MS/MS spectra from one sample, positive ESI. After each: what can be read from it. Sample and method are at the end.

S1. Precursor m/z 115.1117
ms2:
- {mz: 55.0546, intensity: 45, assignment: "C4H7+ (C3H8O lost)"}
- {mz: 59.0494, intensity: 19, assignment: "C3H7O+ (C4H8 lost)"}
- {mz: 69.0335, intensity: 10}
- {mz: 69.0700, intensity: 100, assignment: "C5H9+ (C2H6O lost)"}
- {mz: 70.0732, intensity: 10}
- {mz: 73.0285, intensity: 5}
- {mz: 73.0650, intensity: 22, assignment: "C4H9O+ (C3H6 lost)"}
- {mz: 73.9377, intensity: 4}
- {mz: 79.0541, intensity: 11}
- {mz: 80.0576, intensity: 24}
- {mz: 87.0442, intensity: 4}
- {mz: 97.0648, intensity: 33}
- {mz: 97.0843, intensity: 14}
- {mz: 98.0682, intensity: 4}
Interpretation: Likely formula C7H14O ([M+H]+, ion C7H15O+). Likely class: Organooxygen compounds. Retention time: 0.1 min.

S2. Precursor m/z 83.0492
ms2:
- {mz: 53.0390, intensity: 5, assignment: "C4H5+ (CH2O lost)"}
- {mz: 55.0546, intensity: 100, assignment: "C4H7+ (CO lost)"}
- {mz: 56.0498, intensity: 4}
- {mz: 83.0491, intensity: 57, assignment: "C5H7O+ precursor"}
Interpretation: The ion is C5H7O+. Retention time: 0.1 min.

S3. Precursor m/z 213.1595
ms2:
- {mz: 55.0546, intensity: 24, assignment: "C4H7+"}
- {mz: 57.0701, intensity: 11, assignment: "C4H9+"}
- {mz: 69.0700, intensity: 27, assignment: "C5H9+"}
- {mz: 70.0651, intensity: 7, assignment: "C4H8N+"}
- {mz: 72.9370, intensity: 4}
- {mz: 83.0856, intensity: 18, assignment: "C6H11+"}
- {mz: 88.0757, intensity: 100, assignment: "C4H10NO+"}
- {mz: 93.0697, intensity: 4}
- {mz: 95.0854, intensity: 8, assignment: "C7H11+"}
- {mz: 97.1011, intensity: 10, assignment: "C7H13+"}
- {mz: 113.9636, intensity: 21}
- {mz: 114.0548, intensity: 4}
- {mz: 116.9718, intensity: 11}
- {mz: 213.1596, intensity: 31, assignment: "C11H21N2O2+ precursor"}
Interpretation: Likely formula C11H20N2O2 ([M+H]+, ion C11H21N2O2+). Retention time: 0.1 min.
Candidates for C11H20N2O2 [M+H]+, with the chance of each: N-cyclohexylmorpholine-4-carboxamide, O=C(NC1CCCCC1)N1CCOCC1 (20%); N-cyclohexyloxazinane-2-carboxamide, O=C(NC1CCCCC1)N1CCCCO1 (6%); N-cyclohexyl-3-(hydroxymethyl)azetidine-1-carboxamide, O=C(NC1CCCCC1)N1CC(CO)C1 (4%); something else (70%)

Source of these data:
Acquired on: Q Exactive
Preparation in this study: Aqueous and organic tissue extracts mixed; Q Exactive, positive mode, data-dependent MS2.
Run type: pooled QC
Method: Q Exactive, positive mode, ddMS2
Title: Mice GIMap Oesophagus Positive
